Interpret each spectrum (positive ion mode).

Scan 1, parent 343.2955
103.9557:2 107.9601:3 109.9589:8 121.9664:11 151.9498:5 153.9485:12 171.9593:4 190.8748:4 216.8536:4 234.8641:36 240.2323:100[C15H30NO+] 252.8745:4 279.8618:17 297.8723:7 302.8787:2 319.8500:3
Assignment: Composition C19H39N2O3+; not identified further. Likely class: Carboxylic acids and derivatives.

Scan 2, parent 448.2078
120.0445:4[C7H6NO+] 125.0712:40[C6H9N2O+] 130.0866:82[C6H12NO2+] 132.0447:6[C8H6NO+] 146.0603:20[C9H8NO+] 153.0656:7[C7H9N2O2+] 160.0389:3 163.0870:7[C9H11N2O+] 174.0553:100[C10H8NO2+] 185.0924:78[C8H13N2O3+] 202.0503:60[C11H8NO3+] 219.0766:5[C11H11N2O3+] 271.1075:14[C15H15N2O3+] 299.1028:3 303.1343:9[C16H19N2O4+] 313.1190:6[C17H17N2O4+] 318.6613:2 330.1445:3 331.1288:25[C17H19N2O5+] 348.1555:46[C17H22N3O5+]
Assignment: Ion C22H30N3O7+, likely [M+H]+ of C22H29N3O7; structure open. Likely class: Carboxylic acids and derivatives.
Possible structures for C22H29N3O7 [M+H]+ (probability): COC(=O)C1CCCN1C(=O)C(CC(=O)c1ccccc1NC=O)NC(=O)OC(C)(C)C (in silico), p=0.10 | none of these, p=0.90

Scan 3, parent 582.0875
132.0447:15[C8H6NO+] 139.0393:18[C7H7O3+] 150.0551:21[C8H8NO2+] 166.0497:11[C8H8NO3+] 168.0657:37[C8H10NO3+] 178.0501:79[C9H8NO3+] 192.0659:15[C10H10NO3+] 195.0769:100[C9H11N2O3+] 207.9759:26[C9H7BrN+] 221.9915:18[C10H9BrN+] 235.0722:10[C11H11N2O4+] 246.9866:19[C11H8BrN2+] 265.0735:55[C16H11NO3+•] 266.0803:13 267.0892:44[C16H13NO3+•] 279.0888:19[C17H13NO3+•] 280.0975:16[C17H14NO3+] 281.1046:33[C17H15NO3+•] 291.0889:21[C18H13NO3+•] 318.0975:18[C16H16NO6+] 343.9917:52[C16H11BrNO3+] 346.0086:47[C16H13BrNO3+] 358.0076:43[C17H13BrNO3+] 360.0235:65[C17H15BrNO3+] 370.0078:21[C18H13BrNO3+] 387.0349:17[C18H16BrN2O3+] 398.0023:13[C19H13BrNO4+] 582.0850:44[C27H25BrN3O7+ precursor]
Assignment: Ion C27H25BrN3O7+, likely [M+H]+ of C27H24BrN3O7; structure open.

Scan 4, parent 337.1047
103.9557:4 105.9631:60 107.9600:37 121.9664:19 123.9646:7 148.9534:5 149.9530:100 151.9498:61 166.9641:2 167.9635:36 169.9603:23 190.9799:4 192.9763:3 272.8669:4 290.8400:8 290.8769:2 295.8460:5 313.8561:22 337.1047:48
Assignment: No confident match or formula.

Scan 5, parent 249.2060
84.9596:6 93.9630:5 97.1013:18[C7H13+] 101.0960:8[C6H13O+] 115.1120:100[C7H15O+] 117.0912:67[C6H13O2+] 121.9662:9 123.9650:3 137.9530:17 149.0602:23 155.9634:6 173.1540:95[C10H21O2+ (C3H8O2 lost)] 180.9584:9 198.9693:4 225.8578:7 232.2738:4 243.2181:3 243.8881:4 249.2063:8[C13H29O4+ precursor]
Assignment: Ion C13H29O4+, likely [M+H]+ of C13H28O4; structure open. Likely class: Organooxygen compounds.
Possible structures for C13H28O4 [M+H]+ (probability): Tri(propylene glycol) butyl ether, CCCCOCC(C)OCC(C)OCC(C)O, p=0.30 | 2-[2-(2-butoxypropoxy)propoxy]propan-1-ol, CCCCOC(C)COC(C)COC(C)CO, p=0.08 | 1-[1-(2-butoxypropoxy)propan-2-yloxy]propan-2-ol, CCCCOC(C)COCC(C)OCC(C)O, p=0.04 | none of these, p=0.58

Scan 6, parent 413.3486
81.0700:1[C6H9+] 84.9599:1 95.0604:1[C5H7N2+] 95.0856:2[C7H11+] 97.1011:1[C7H13+] 97.9659:1 112.0872:8[C5H10N3+] 113.0713:1[C5H9N2O+] 114.1025:1[C5H12N3+] 115.0866:6[C5H11N2O+] 116.0706:7[C5H10NO2+] 121.9663:1 130.0866:2 130.0973:1[C5H12N3O+] 158.0925:18[C6H12N3O2+] 172.1081:12 175.1192:11[C6H15N4O2+] 256.8944:1 278.7790:1 310.3095:1 348.7562:1 349.7543:1 353.3172:3[C21H41N2O2+ (CH4N2O lost)] 354.3008:10[C21H40NO3+ (CH5N3 lost)] 366.7683:1 367.7696:1 396.3214:14[C22H42N3O3+ (NH3 lost)] 413.3488:100[C22H45N4O3+ precursor]
Assignment: [M+H]+ of C22H44N4O3. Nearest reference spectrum C16:0 N-Acyl Arginine, CCCCCCCCCCCCCCCC(=O)NC(CCCN=C(N)N)C(=O)O; the fit is partial, so an isomer is as likely. Branching and double-bond position are not determined by this spectrum. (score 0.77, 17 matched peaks).

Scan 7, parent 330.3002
79.0544:6[C6H7+] 81.0700:12[C6H9+] 83.0857:6[C6H11+] 91.0542:3[C7H7+] 93.0699:5[C7H9+] 94.0652:2[C6H8N+] 95.0856:12[C7H11+] 96.0808:2[C6H10N+] 97.1013:5[C7H13+] 102.0550:4[C4H8NO2+] 105.0699:3[C8H9+] 107.0857:3[C8H11+] 109.1013:6[C8H13+] 119.0859:2[C9H11+] 121.1013:5[C9H13+] 123.1170:3[C9H15+] 133.1014:2[C10H13+] 135.1172:3[C10H15+] 149.9527:2 151.9497:3 153.9487:3 264.2686:7[C18H34N+ (CH6O3 lost)] 265.2527:2[C18H33O+ (CH7NO2 lost)] 276.2687:8[C19H34N+ (3 H2O lost)] 277.2523:2[C19H33O+ (2 H2O + NH3 lost)] 294.2791:44[C19H36NO+ (2 H2O lost)] 312.2898:37[C19H38NO2+ (H2O lost)] 330.3002:100[C19H40NO3+ precursor]
Assignment: Ion C19H40NO3+, likely [M+H]+ of C19H39NO3; structure open.

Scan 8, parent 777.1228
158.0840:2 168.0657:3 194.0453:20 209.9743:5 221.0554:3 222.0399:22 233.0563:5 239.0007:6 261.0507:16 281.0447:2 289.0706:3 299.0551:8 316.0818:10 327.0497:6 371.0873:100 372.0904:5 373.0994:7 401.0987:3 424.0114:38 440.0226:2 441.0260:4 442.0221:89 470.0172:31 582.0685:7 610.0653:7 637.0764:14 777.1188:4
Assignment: Unknown.

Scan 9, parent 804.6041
83.0857:3 85.1013:35[C6H13+] 87.0442:25[C4H7O2+] 89.0598:100[C4H9O2+] 91.0753:2 97.1014:5[C7H13+] 99.1169:5[C7H15+] 103.0755:3 111.1171:4[C8H15+] 113.0599:3 113.1326:3 117.0912:17[C6H13O2+] 127.1481:2 131.0706:4[C6H11O3+] 133.0863:46[C6H13O3+] 147.1016:3 161.1177:5[C8H17O3+] 173.1175:2 175.0962:2 177.1123:15[C8H17O4+] 183.2109:3 184.0737:5 221.1385:3 315.2890:2 804.6005:3[C40H86NO14+ precursor]
Assignment: Ion C40H86NO14+, likely [M+NH4]+ of C40H82O14; structure open. Likely class: Organooxygen compounds.
Possible structures for C40H82O14 [M+NH4]+ (probability): CCCCCCCCCCCCCCOCCOCCOCCOCCOCCOCCOCCOCCOCCOCCOCCOCCOCCO, p=0.49 | none of these, p=0.51

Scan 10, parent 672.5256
83.0857:4 85.1013:40[C6H13+] 87.0442:18[C4H7O2+] 89.0598:100[C4H9O2+] 97.1013:8[C7H13+] 99.1169:5[C7H15+] 103.0753:3 111.1170:6[C8H15+] 113.1327:4 117.0912:22[C6H13O2+] 127.1484:2 129.0911:3 131.0708:4[C6H11O3+] 131.1069:3 133.0862:40[C6H13O3+] 161.1172:5[C8H17O3+] 175.0971:2 177.1124:14[C8H17O4+] 183.2109:3 213.2212:3 221.1386:4 257.2476:6[C16H33O2+] 283.1754:2 301.2737:4 315.2894:2 672.5248:3[C34H74NO11+ precursor]
Assignment: Ion C34H74NO11+, likely [M+NH4]+ of C34H70O11; structure open. Likely class: Organooxygen compounds.

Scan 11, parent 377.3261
83.0859:5[C6H11+] 85.1013:42[C6H13+] 87.0443:5[C4H7O2+] 87.0804:2 89.0598:100 97.1014:8[C7H13+] 99.1170:4[C7H15+] 103.0756:4 107.0705:6[C4H11O3+] 111.1170:7[C8H15+] 113.1328:3 117.0913:6[C6H13O2+] 133.0863:42 151.0967:9[C6H15O4+] 177.1121:4 191.1288:2 195.1232:29[C8H19O5+] 377.3275:5[C21H45O5+ precursor]
Assignment: Ion C21H45O5+, likely [M+H]+ of C21H44O5; structure open. Likely class: Organooxygen compounds.
Possible structures for C21H44O5 [M+H]+ (probability): 2-[2-[2-(2-tridecoxyethoxy)ethoxy]ethoxy]ethanol, CCCCCCCCCCCCCOCCOCCOCCOCCO, p=0.43 | 2-[2-[2-[2-(11-methyldodecoxy)ethoxy]ethoxy]ethoxy]ethanol, CC(C)CCCCCCCCCCOCCOCCOCCOCCO, p=0.05 | none of these, p=0.52

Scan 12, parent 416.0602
123.0443:9[C7H7O2+] 130.0657:2 131.0734:9 134.0606:3 135.0446:3 143.0732:9 152.0708:12[C8H10NO2+] 158.0839:46[C10H10N2+•] 162.0551:12[C9H8NO2+] 169.0524:9 170.0604:4[C11H8NO+] 179.0818:19[C9H11N2O2+] 190.0504:3 192.0658:18[C10H10NO3+] 204.0653:3 207.0770:3 207.9760:98[C9H7BrN+] 209.9916:28[C9H9BrN+] 221.9913:9[C10H9BrN+] 233.9914:4[C11H9BrN+] 237.0023:100[C10H10BrN2+] 247.9708:24[C11H7BrNO+] 275.0936:12[C18H13NO2+•] 315.9974:3 354.0133:4[C18H13BrNO2+ (CH6N2O lost)] 371.0403:9[C18H16BrN2O2+ (CH3NO lost)] 399.0342:6[C19H16BrN2O3+ (NH3 lost)] 416.0604:3[C19H19BrN3O3+ precursor]
Assignment: Ion C19H19BrN3O3+, likely [M+H]+ of C19H18BrN3O3; structure open.
Possible structures for C19H18BrN3O3 [M+H]+ (probability): NC(Cc1c[nH]c2cc(Br)ccc12)C(=O)NC=Cc1ccc(O)c(O)c1 (in silico), p=0.18 | none of these, p=0.82

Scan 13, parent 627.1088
85.0397:4 133.0288:5[C8H5O2+] 158.0840:2 166.0499:5[C8H8NO3+] 168.0656:61[C8H10NO3+] 178.0500:15[C9H8NO3+] 207.9760:6[C9H7BrN+] 223.0714:100[C10H11N2O4+] 235.9944:3 237.0023:11[C10H10BrN2+] 246.9864:4[C11H8BrN2+] 432.0555:8[C19H19BrN3O4+] 460.0497:5[C20H19BrN3O5+]
Assignment: Ion C28H28BrN4O8+, likely [M+H]+ of C28H27BrN4O8; structure open. Likely class: Carboxylic acids and derivatives.
Possible structures for C28H27BrN4O8 [M+H]+ (probability): NC(Cc1cc(O)c(O)c(O)c1)C(=O)NC(Cc1c[nH]c2cc(Br)ccc12)C(=O)NC=Cc1cc(O)c(O)c(O)c1 (in silico), p=0.22 | none of these, p=0.78

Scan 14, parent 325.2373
81.0700:10[C6H9+] 84.9599:7 93.0700:5[C7H9+] 95.0856:10[C7H11+] 99.0806:13[C6H11O+] 105.0700:5[C8H9+] 105.9631:10 107.0857:5[C8H11+] 109.0650:12[C7H9O+] 109.1013:5[C8H13+] 119.0856:5[C9H11+] 149.9529:20 163.1118:5[C11H15O+] 165.1275:51[C11H17O+] 167.9634:8 177.1277:7[C12H17O+] 181.1589:13[C12H21O+] 191.1431:5[C13H19O+] 216.9001:5 251.1643:8[C15H23O3+ (C4H10O lost)] 258.8772:9 260.8898:6 261.2213:21[C18H29O+ (CH2O2 + H2O lost)] 279.2320:6[C18H31O2+ (CH2O2 lost)] 284.8562:10 289.2162:49[C19H29O2+ (2 H2O lost)] 302.8672:15 307.2267:100[C19H31O3+ (H2O lost)]
Assignment: Ion C19H33O4+, likely [M+H]+ of C19H32O4; structure open.

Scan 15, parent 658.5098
83.0857:3[C6H11+] 85.1013:22[C6H13+] 87.0442:12[C4H7O2+] 89.0598:100[C4H9O2+] 97.1014:5[C7H13+] 99.1169:3[C7H15+] 111.1171:4[C8H15+] 113.1326:2[C8H17+] 117.0913:13[C6H13O2+] 131.0706:3[C6H11O3+] 133.0863:50[C6H13O3+] 161.1172:3[C8H17O3+] 177.1124:15[C8H17O4+] 213.2220:2[C14H29O+] 221.1381:3[C10H21O5+] 257.2479:6[C16H33O2+] 301.2732:4[C18H37O3+] 459.2802:3 641.4837:2[C33H69O11+ (NH3 lost)] 658.5118:3[C33H72NO11+ precursor]
Assignment: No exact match. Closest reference: Polidocanol, CCCCCCCCCCCCOCCOCCOCCOCCOCCOCCOCCOCCOCCO ([M+NH4]+ 600.4681), shifted by +58.0419 (+C3H6O). 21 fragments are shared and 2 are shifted. Ion C33H72NO11+, neutral C33H68O11. The link is tentative.

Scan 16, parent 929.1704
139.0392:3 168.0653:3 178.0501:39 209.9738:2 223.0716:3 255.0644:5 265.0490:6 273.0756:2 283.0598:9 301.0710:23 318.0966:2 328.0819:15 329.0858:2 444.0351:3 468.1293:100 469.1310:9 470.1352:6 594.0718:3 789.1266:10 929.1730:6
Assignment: No confident match or formula.

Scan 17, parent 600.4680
85.1013:17[C6H13+] 87.0441:7[C4H7O2+] 89.0597:100[C4H9O2+] 97.1012:5[C7H13+] 104.1071:2 111.1168:4 117.0911:8[C6H13O2+] 133.0862:48[C6H13O3+] 177.1126:17[C8H17O4+] 221.1394:3 257.2474:9[C16H33O2+] 283.1739:2 301.2746:4 318.6960:3 415.2532:3 583.4389:5 600.4622:2[C30H66NO10+ precursor]
Assignment: Ion C30H66NO10+, likely [M+NH4]+ of C30H62O10; structure open. Likely class: Organooxygen compounds.
Possible structures for C30H62O10 [M+NH4]+ (probability): CCCCCCCCCCOCC(C)OCC(C)OCCOCCOCCOCCOCCOCCOCCO, p=0.51 | Polidocanol, CCCCCCCCCCCCOCCOCCOCCOCCOCCOCCOCCOCCOCCO, p=0.03 | none of these, p=0.46

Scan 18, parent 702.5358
83.0857:2 85.1013:21[C6H13+] 87.0441:13[C4H7O2+] 89.0598:100[C4H9O2+] 97.1015:4[C7H13+] 99.1169:3 111.1169:4[C8H15+] 113.1328:3 117.0912:14[C6H13O2+] 131.0709:3 133.0862:46[C6H13O3+] 161.1174:3 175.0970:2 177.1125:13[C8H17O4+] 184.0734:12[C9H12O4+•] 221.1392:2 257.2480:4[C16H33O2+] 301.2751:3 702.5346:3[C35H76NO12+ precursor]
Assignment: Ion C35H76NO12+, likely [M+NH4]+ of C35H72O12; structure open. Likely class: Organooxygen compounds.
Possible structures for C35H72O12 [M+NH4]+ (probability): CCCCCCCCCCCCCOCCOCCOCCOCCOCCOCCOCCOCCOCCOCCOCCO, p=0.30 | CC(C)CCCCCCCCCCOCCOCCOCCOCCOCCOCCOCCOCCOCCOCCOCCO, p=0.08 | none of these, p=0.62

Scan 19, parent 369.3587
81.0700:1[C6H9+] 86.0965:16[C5H12N+] 95.0856:1[C7H11+] 111.0918:4[C6H11N2+] 128.1185:10[C6H14N3+] 129.1025:20[C6H13N2O+] 242.2475:1[C15H32NO+] 309.3265:1[C20H41N2+ (CH4N2O lost)] 310.3102:4[C20H40NO+ (CH5N3 lost)] 327.3372:3[C20H43N2O+ (CH2N2 lost)] 352.3322:5[C21H42N3O+ (NH3 lost)] 369.3588:100[C21H45N4O+ precursor]
Assignment: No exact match. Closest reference: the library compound, CCCCCCCCCCCCCCC(=O)NCCCCN=C(N)N ([M+H]+ 355.3431), shifted by +14.0157 (+CH2). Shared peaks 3, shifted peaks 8. Likely C21H44N4O, observed as [M+H]+. The scaffold is a hypothesis. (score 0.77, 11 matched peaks).

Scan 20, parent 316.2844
79.0543:6[C6H7+] 81.0700:11[C6H9+] 81.9538:6 83.0856:6[C6H11+] 84.9598:5 93.0700:6[C7H9+] 95.0855:13[C7H11+] 99.9644:4 102.0550:4[C4H8NO2+] 103.9558:4 109.1015:5[C8H13+] 121.1014:6[C9H13+] 121.9656:14 121.9731:4 123.9647:10 128.8652:7 129.9487:4 180.8809:7 187.9021:6 208.8760:7 229.8851:18 231.8918:9 250.2534:7[C17H32N+ (CH6O3 lost)] 262.2529:7[C18H32N+ (3 H2O lost)] 270.8768:8 280.2635:46[C18H34NO+ (2 H2O lost)] 298.2741:41[C18H36NO2+ (H2O lost)] 316.2847:100[C18H38NO3+ precursor]
Assignment: Composition C18H38NO3+; not identified further.

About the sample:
Mass spectrometer: Q Exactive
Preparation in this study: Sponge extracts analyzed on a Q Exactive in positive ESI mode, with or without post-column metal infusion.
Run details: method: positive mode, Fe/Cu/Zn infusion; material: sponge extract
Dataset: 06102022 QE pos-mode
